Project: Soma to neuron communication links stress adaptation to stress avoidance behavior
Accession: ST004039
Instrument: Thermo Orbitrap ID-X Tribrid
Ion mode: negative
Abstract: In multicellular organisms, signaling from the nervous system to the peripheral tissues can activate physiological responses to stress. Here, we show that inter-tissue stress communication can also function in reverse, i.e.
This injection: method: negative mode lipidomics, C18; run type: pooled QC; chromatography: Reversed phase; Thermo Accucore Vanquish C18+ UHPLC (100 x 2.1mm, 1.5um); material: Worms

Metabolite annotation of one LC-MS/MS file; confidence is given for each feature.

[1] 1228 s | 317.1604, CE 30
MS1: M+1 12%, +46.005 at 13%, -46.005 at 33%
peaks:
  59.014: 100  # C2H3O2-
  61.933: 15
  87.009: 30  # C3H3O3-
  99.046: 29  # C5H7O2-
  113.061: 16  # C6H9O2-
  158.805: 15
  304.039: 14
  312.978: 18
  317.160: 32  # C15H25O7- (precursor)
Which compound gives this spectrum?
Composition C15H25O7-; not identified further. (p = 0.95)

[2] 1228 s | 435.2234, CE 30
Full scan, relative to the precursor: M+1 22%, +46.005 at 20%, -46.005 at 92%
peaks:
  59.014: 43  # C2H3O2-
  201.999: 26
  234.181: 25
  255.234: 100  # C16H31O2- (loss of C4H4O8)
What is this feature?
Composition C20H35O10-; not identified further. Another ion of the same compound would help confirm this. (p = 0.91)

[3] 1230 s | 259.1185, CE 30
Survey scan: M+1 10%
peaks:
  57.035: 13  # C3H5O-
  59.014: 45  # C2H3O2-
  73.029: 10  # C3H5O2- (loss of C9H14O4)
  85.030: 3
  87.009: 72  # C3H3O3- (loss of C9H16O3)
  87.045: 5  # C4H7O2- (loss of C8H12O4)
  89.025: 3
  95.050: 3  # C6H7O- (loss of C6H12O5)
  97.066: 7  # C6H9O- (loss of C6H10O5)
  99.045: 14  # C5H7O2- (loss of C7H12O4)
  101.025: 4  # C4H5O3- (loss of C8H14O3)
  111.081: 9  # C7H11O- (loss of C5H8O5)
  112.986: 3
  113.061: 8  # C6H9O2- (loss of C6H10O4)
  115.040: 3
  121.029: 81  # C7H5O2- (loss of C5H14O4)
  122.033: 3
  125.061: 4  # C7H9O2- (loss of C5H10O4)
  127.040: 5  # C6H7O3- (loss of C6H12O3)
  127.076: 4  # C7H11O2- (loss of C5H8O4)
  139.077: 2
  143.071: 14  # C7H11O3- (loss of C5H8O3)
  145.050: 5  # C6H9O4- (loss of C6H10O2)
  153.092: 6  # C9H13O2- (loss of C3H6O4)
  155.072: 3
  155.108: 4  # C9H15O2- (loss of C3H4O4)
  161.045: 5  # C6H9O5- (loss of C6H10O)
  185.118: 3
  199.097: 5  # C10H15O4- (loss of C2H4O2)
  201.077: 4  # C9H13O5- (loss of C3H6O)
  215.093: 4  # C10H15O5- (loss of C2H4O)
  241.108: 4  # C12H17O5- (loss of H2O)
  259.119: 100  # C12H19O6- (precursor)
Annotation?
Composition C12H19O6-; not identified further. (p = 0.97)

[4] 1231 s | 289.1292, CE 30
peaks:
  59.014: 100  # C2H3O2-
  60.017: 8
  87.009: 4
  204.975: 11
  228.974: 13
  229.984: 4
  289.127: 6  # C13H21O7- (precursor)
What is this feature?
Composition C13H21O7-; not identified further. Another ion of the same compound would help confirm this. (p = 0.95)

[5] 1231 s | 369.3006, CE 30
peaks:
  59.014: 100  # C2H3O2-
  71.076: 46
  99.009: 58  # C4H3O3-
  141.017: 53
  307.067: 45
What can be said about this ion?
Composition C22H41O4-; not identified further. (p = 0.97)

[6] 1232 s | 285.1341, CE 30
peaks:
  59.014: 100  # C2H3O2-
  87.009: 17  # C3H3O3- (loss of C11H18O3)
  121.030: 30  # C7H5O2- (loss of C7H16O4)
  130.148: 15
  143.071: 19  # C7H11O3- (loss of C7H10O3)
  282.008: 18
Identity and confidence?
Composition C14H21O6-; not identified further. (p = 0.99)

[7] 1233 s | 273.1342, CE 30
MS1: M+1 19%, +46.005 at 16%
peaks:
  57.035: 16  # C3H5O-
  59.014: 75  # C2H3O2-
  73.029: 10  # C3H5O2-
  87.009: 44  # C3H3O3- (loss of C10H18O3)
  87.045: 8  # C4H7O2- (loss of C9H14O4)
  89.024: 3
  97.066: 10  # C6H9O- (loss of C7H12O5)
  99.045: 11  # C5H7O2- (loss of C8H14O4)
  101.025: 6  # C4H5O3- (loss of C9H16O3)
  111.045: 4  # C6H7O2- (loss of C7H14O4)
  111.082: 5  # C7H11O- (loss of C6H10O5)
  113.061: 13  # C6H9O2- (loss of C7H12O4)
  115.040: 3  # C5H7O3- (loss of C8H14O3)
  121.030: 4  # C7H5O2- (loss of C6H16O4)
  123.082: 3  # C8H11O- (loss of C5H10O5)
  125.061: 6  # C7H9O2- (loss of C6H12O4)
  125.097: 7  # C8H13O- (loss of C5H8O5)
  127.040: 8  # C6H7O3- (loss of C7H14O3)
  129.055: 9  # C6H9O3- (loss of C7H12O3)
  137.060: 3  # C8H9O2- (loss of C5H12O4)
  139.077: 5  # C8H11O2- (loss of C5H10O4)
  143.071: 12  # C7H11O3- (loss of C6H10O3)
  155.071: 4  # C8H11O3- (loss of C5H10O3)
  157.051: 4  # C7H9O4- (loss of C6H12O2)
  169.087: 13  # C9H13O3- (loss of C4H8O3)
  185.083: 4  # C9H13O4- (loss of C4H8O2)
  199.097: 3  # C10H15O4- (loss of C3H6O2)
  203.973: 10
  211.134: 6  # C12H19O3- (loss of CH2O3)
  213.077: 56  # C10H13O5- (loss of C3H8O)
  213.149: 8
  231.088: 4  # C10H15O6- (loss of C3H6)
  240.870: 27
  255.125: 11  # C13H19O5- (loss of H2O)
  255.197: 4
  273.135: 100  # C13H21O6- (precursor)
Annotation?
Best ion formula, uncertain: C13H21O6-. (p = 0.75)

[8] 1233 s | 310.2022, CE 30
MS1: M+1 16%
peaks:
  98.024: 100  # C4H4NO2-
  161.148: 11
  248.203: 14  # C16H26NO- (loss of CH2O3)
  266.213: 24  # C16H28NO2- (loss of CO2)
Best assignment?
Composition C17H28NO4-; not identified further. (p = 0.93)

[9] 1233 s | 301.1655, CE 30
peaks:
  59.014: 48  # C2H3O2-
  72.993: 18  # C2HO3-
  87.009: 14  # C3H3O3-
  121.029: 100  # C7H5O2- (loss of C8H20O4)
  127.162: 9
  148.833: 9
  191.797: 10
  259.861: 11
  301.167: 22  # C15H25O6- (precursor)
Annotation?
Composition C15H25O6-; not identified further. (p = 0.96)

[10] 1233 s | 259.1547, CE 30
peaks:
  57.035: 21  # C3H5O-
  59.014: 55  # C2H3O2-
  73.029: 21  # C3H5O2- (loss of C10H18O3)
  87.003: 17
  87.009: 61  # C3H3O3- (loss of C10H20O2)
  99.045: 22  # C5H7O2- (loss of C8H16O3)
  121.029: 100  # C7H5O2- (loss of C6H18O3)
  259.156: 48  # C13H23O5- (precursor)
Best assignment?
Composition C13H23O5-; not identified further. (p = 1.00)

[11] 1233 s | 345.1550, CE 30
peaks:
  59.014: 100  # C2H3O2-
  79.945: 19
  87.009: 25  # C3H3O3-
  97.067: 20  # C6H9O-
  113.061: 19  # C6H9O2-
  288.870: 22
  338.304: 19
  345.152: 20  # C16H25O8- (precursor)
What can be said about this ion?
Composition C16H25O8-; not identified further. (p = 0.97)

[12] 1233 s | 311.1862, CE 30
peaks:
  223.207: 100  # C15H27O- (loss of C2O4)
  267.196: 58  # C16H27O3- (loss of CO2)
Best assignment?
Composition C17H27O5-; not identified further. (p = 0.99)

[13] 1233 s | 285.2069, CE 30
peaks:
  59.014: 100  # C2H3O2-
  87.008: 14  # C3H3O3- (loss of C13H26O)
  103.133: 14
  121.030: 25  # C7H5O2- (loss of C9H24O2)
  225.978: 13
  285.207: 80  # C16H29O4- (precursor)
Annotation?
Composition C16H29O4-; not identified further. (p = 0.99)

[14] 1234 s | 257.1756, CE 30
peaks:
  87.009: 63  # C3H3O3- (loss of C11H22O)
  97.066: 59  # C6H9O- (loss of C8H16O3)
  100.896: 52
  153.092: 60  # C9H13O2- (loss of C5H12O2)
  203.974: 53
  257.175: 100  # C14H25O4- (precursor)
Which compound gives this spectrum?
Composition C14H25O4-; not identified further. (p = 0.96)

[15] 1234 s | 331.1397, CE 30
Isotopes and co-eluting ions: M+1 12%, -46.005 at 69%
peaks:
  59.014: 100  # C2H3O2-
  62.984: 10
  98.022: 11
  99.045: 15  # C5H7O2-
  143.072: 12  # C7H11O3- (loss of C8H12O5)
  271.119: 16  # C13H19O6- (loss of C2H4O2)
Best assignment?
Composition C15H23O8-; not identified further. (p = 1.00)

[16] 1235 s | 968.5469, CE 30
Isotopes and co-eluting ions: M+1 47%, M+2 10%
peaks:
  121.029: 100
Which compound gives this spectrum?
No confident match or formula.

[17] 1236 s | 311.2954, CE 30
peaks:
  83.025: 35
  161.157: 22
  223.208: 85  # C15H27O- (loss of C5H12O)
  311.296: 100  # C20H39O2- (precursor)
Identity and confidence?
Composition C20H39O2-; not identified further. (p = 0.94)

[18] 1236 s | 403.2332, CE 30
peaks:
  59.014: 100  # C2H3O2-
  97.066: 28  # C6H9O-
  113.061: 35  # C6H9O2-
  205.786: 31
Identity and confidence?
Composition C20H35O8-; not identified further. (p = 0.98)
